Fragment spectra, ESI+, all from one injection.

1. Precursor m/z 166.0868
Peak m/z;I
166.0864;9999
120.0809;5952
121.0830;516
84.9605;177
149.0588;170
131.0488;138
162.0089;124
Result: Best structure, with high confidence: Phenylalanine, NC(Cc1ccccc1)C(=O)O (C9H11NO2, [M+H]+). Likely class: Carboxylic acids and derivatives. tR 0.9 min.
Peaks:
- 120.0809 = C8H10N+ phenylalanine immonium
- 166.0864 = C9H12NO2+ (precursor)
Structure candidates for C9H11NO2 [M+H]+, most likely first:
- Phenylalanine, NC(Cc1ccccc1)C(=O)O 0.92
- none of these 0.08

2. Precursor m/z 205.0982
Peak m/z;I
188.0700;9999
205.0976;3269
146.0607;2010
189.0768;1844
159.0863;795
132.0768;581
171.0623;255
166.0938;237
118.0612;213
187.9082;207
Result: Putatively Tryptophan (C11H12N2O2, [M+H]+): NC(Cc1c[nH]c2ccccc12)C(=O)O Could also be O=C(O)CNCc1c[nH]c2ccccc12. Belongs to Organoheterocyclic compounds / Indoles and derivatives. tR 1.7 min.
Peaks:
- 146.0607 = C9H8NO+ loss of C2H5NO
- 188.0700 = C11H10NO2+ loss of NH3
- 205.0976 = C11H13N2O2+ (precursor)

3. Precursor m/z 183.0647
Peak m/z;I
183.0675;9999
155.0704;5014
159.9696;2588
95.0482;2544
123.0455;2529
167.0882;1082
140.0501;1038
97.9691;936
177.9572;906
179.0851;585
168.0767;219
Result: Not annotated. tR 2.8 min.

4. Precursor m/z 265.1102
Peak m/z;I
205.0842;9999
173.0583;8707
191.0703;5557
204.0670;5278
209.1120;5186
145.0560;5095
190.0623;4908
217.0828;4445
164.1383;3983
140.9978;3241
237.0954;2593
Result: No annotation. tR 3.3 min.

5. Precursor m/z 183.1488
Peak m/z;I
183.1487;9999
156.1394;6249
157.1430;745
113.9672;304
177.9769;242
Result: Likely formula C10H18N2O ([M+H]+, ion C10H19N2O+). tR 3.4 min.
Peaks:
- 156.1394 = C9H18NO+ loss of HCN
- 183.1487 = C10H19N2O+ (precursor)

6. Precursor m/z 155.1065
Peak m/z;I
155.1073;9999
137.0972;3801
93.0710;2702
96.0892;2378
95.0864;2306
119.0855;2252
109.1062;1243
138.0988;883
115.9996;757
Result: Likely formula C9H14O2 ([M+H]+, ion C9H15O2+). tR 3.7 min.
Peaks:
- 93.0710 = C7H9+ loss of C2H6O2
- 95.0864 = C7H11+ loss of C2H4O2
- 119.0855 = C9H11+ loss of 2 H2O
- 137.0972 = C9H13O+ loss of H2O
- 155.1073 = C9H15O2+ (precursor)
Structure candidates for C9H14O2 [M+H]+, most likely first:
- Octahydrocoumarin, trans-(-)-, O=C1CCC2CCCCC2O1 0.33
- 3-methyl-2-oxabicyclo[3.3.1]nonan-7-one, CC1CC2CC(=O)CC(C2)O1 0.06
- 2-methyl-3,3a,4,5,7,7a-hexahydro-2H-1-benzofuran-6-one, CC1CC2CCC(=O)CC2O1 0.03
- none of these 0.58

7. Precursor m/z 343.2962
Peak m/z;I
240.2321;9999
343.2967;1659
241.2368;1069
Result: Composition C19H39N2O3+; not identified further. Likely class: Carboxylic acids and derivatives. tR 4.7 min.
Peaks:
- 240.2321 = C15H30NO+ loss of C4H9NO2
- 343.2967 = C19H39N2O3+ (precursor)

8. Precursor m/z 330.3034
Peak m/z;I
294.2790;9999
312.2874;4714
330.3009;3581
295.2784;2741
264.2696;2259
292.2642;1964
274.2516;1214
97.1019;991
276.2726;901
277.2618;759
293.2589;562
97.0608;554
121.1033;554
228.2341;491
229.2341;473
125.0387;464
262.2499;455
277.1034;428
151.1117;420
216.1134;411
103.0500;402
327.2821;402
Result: Likely formula C19H39NO3 ([M+H]+, ion C19H40NO3+). tR 5.2 min.
Peaks:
- 97.1019 = C7H13+
- 151.1117 = C10H15O+ loss of C9H25NO2
- 264.2696 = C18H34N+ loss of CH6O3
- 294.2790 = C19H36NO+ loss of 2 H2O
- 312.2874 = C19H38NO2+ loss of H2O
- 330.3009 = C19H40NO3+ (precursor)

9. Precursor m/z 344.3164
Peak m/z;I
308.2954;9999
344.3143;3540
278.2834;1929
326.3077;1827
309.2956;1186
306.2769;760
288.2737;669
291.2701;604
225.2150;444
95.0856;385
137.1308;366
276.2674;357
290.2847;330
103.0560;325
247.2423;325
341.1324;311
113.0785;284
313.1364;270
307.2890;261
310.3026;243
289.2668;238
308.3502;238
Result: Likely formula C20H41NO3 ([M+H]+, ion C20H42NO3+). tR 5.4 min.
Peaks:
- 278.2834 = C19H36N+ loss of CH6O3
- 291.2701 = C20H35O+ loss of 2 H2O + NH3
- 308.2954 = C20H38NO+ loss of 2 H2O
- 344.3143 = C20H42NO3+ (precursor)

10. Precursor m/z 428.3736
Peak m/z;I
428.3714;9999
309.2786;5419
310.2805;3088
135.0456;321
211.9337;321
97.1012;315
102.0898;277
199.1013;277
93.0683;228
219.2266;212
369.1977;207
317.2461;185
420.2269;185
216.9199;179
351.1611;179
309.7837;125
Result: Composition C25H50NO4+; not identified further. tR 6.1 min.
Peaks:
- 97.1012 = C7H13+
- 309.2786 = C20H37O2+ loss of C5H13NO2
- 428.3714 = C25H50NO4+ (precursor)

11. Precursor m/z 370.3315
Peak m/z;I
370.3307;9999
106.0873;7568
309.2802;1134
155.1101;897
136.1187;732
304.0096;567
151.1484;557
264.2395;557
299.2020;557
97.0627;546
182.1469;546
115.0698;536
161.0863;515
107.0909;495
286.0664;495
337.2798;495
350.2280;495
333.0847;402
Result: Composition C22H44NO3+; not identified further. tR 6.8 min.
Peaks:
- 106.0873 = C4H12NO2+
- 151.1484 = C11H19+
- 309.2802 = C20H37O2+ loss of C2H7NO
- 370.3307 = C22H44NO3+ (precursor)

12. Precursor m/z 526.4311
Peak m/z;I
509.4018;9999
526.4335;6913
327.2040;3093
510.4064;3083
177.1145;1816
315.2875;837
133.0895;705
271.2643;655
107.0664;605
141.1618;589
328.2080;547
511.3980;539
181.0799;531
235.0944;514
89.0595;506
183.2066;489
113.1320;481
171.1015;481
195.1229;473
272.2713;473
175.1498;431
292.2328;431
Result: Likely formula C27H56O8 ([M+NH4]+, ion C27H60NO8+). Likely class: Organooxygen compounds. tR 6.9 min.
Peaks:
- 113.1320 = C8H17+
- 171.1015 = C9H15O3+
- 195.1229 = C8H19O5+
- 271.2643 = C17H35O2+
- 509.4018 = C27H57O8+ loss of NH3
- 526.4335 = C27H60NO8+ (precursor)
Structure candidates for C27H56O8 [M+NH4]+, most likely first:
- CC(C)CCCCCCCCCCOCCOCCOCCOCCOCCOCCOCCO 0.16
- CCCCCCCCCCCCCOCCOCCOCCOCCOCCOCCOCCO 0.13
- none of these 0.71

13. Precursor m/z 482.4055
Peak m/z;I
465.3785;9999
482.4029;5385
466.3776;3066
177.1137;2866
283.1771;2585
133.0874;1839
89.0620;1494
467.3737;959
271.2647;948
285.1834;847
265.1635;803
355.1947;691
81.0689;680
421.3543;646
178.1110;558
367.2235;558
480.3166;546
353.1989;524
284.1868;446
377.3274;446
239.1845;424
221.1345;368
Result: Composition C25H56NO7+; not identified further. Likely class: Organooxygen compounds. tR 6.9 min.
Peaks:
- 81.0689 = C6H9+
- 265.1635 = C12H25O6+
- 283.1771 = C12H27O7+ loss of C13H29N
- 377.3274 = C21H45O5+ loss of C4H11NO2
- 421.3543 = C23H49O6+ loss of C2H7NO
- 465.3785 = C25H53O7+ loss of NH3
- 482.4029 = C25H56NO7+ (precursor)

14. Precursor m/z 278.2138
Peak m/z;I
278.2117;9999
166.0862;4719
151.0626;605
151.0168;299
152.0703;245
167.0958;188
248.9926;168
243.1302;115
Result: Best structure, with high confidence: 2-Ethylhexyl 4-(dimethylamino)benzoate, CCCCC(CC)COC(=O)c1ccc(N(C)C)cc1 (C17H27NO2, [M+H]+). Likely class: Benzene and substituted derivatives. tR 7.1 min.
Peaks:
- 151.0626 = C8H9NO2+•
- 152.0703 = C8H10NO2+ loss of C9H18
- 166.0862 = C9H12NO2+ loss of C8H16
- 278.2117 = C17H28NO2+ (precursor)
Structure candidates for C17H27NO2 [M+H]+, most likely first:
- 2-Ethylhexyl 4-(dimethylamino)benzoate, CCCCC(CC)COC(=O)c1ccc(N(C)C)cc1 0.93
- none of these 0.07

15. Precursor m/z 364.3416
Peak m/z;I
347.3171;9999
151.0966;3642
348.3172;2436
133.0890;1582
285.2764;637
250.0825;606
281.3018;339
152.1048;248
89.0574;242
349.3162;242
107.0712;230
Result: Likely formula C20H42O4 ([M+NH4]+, ion C20H46NO4+). Likely class: Organooxygen compounds. tR 7.3 min.
Peaks:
- 151.0966 = C6H15O4+
- 285.2764 = C18H37O2+ loss of C2H9NO2
- 347.3171 = C20H43O4+ loss of NH3
Structure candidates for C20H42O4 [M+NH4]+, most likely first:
- 2-[2-(2-tetradecoxyethoxy)ethoxy]ethanol, CCCCCCCCCCCCCCOCCOCCOCCO 0.47
- none of these 0.53

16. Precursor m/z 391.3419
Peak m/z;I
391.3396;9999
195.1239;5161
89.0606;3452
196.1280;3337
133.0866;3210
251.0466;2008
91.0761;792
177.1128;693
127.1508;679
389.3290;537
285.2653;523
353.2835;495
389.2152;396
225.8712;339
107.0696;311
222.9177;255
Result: Likely formula C22H46O5 ([M+H]+, ion C22H47O5+). Likely class: Organooxygen compounds. tR 7.3 min.
Peaks:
- 91.0761 = C4H11O2+
- 107.0696 = C4H11O3+
- 195.1239 = C8H19O5+ loss of C14H28
- 391.3396 = C22H47O5+ (precursor)
Structure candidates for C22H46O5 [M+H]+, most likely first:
- 2-[2-[2-(2-tetradecoxyethoxy)ethoxy]ethoxy]ethanol, CCCCCCCCCCCCCCOCCOCCOCCOCCO 0.48
- none of these 0.52

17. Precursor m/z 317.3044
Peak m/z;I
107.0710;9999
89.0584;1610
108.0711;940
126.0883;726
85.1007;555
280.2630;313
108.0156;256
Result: Likely formula C19H40O3 ([M+H]+, ion C19H41O3+). tR 7.6 min.
Peaks:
- 85.1007 = C6H13+
- 107.0710 = C4H11O3+
Structure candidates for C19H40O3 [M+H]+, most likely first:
- 2-(2-pentadecoxyethoxy)ethanol, CCCCCCCCCCCCCCCOCCOCCO 0.50
- 2-[2-(3,7,11-trimethyldodecoxy)ethoxy]ethanol, CC(C)CCCC(C)CCCC(C)CCOCCOCCO 0.04
- none of these 0.46

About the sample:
Organism: Homo sapiens
Acquired on: maXis
Preparation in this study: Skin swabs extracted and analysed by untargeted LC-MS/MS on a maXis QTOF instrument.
Run details: material: skin swab; clinical group: healthy
Study: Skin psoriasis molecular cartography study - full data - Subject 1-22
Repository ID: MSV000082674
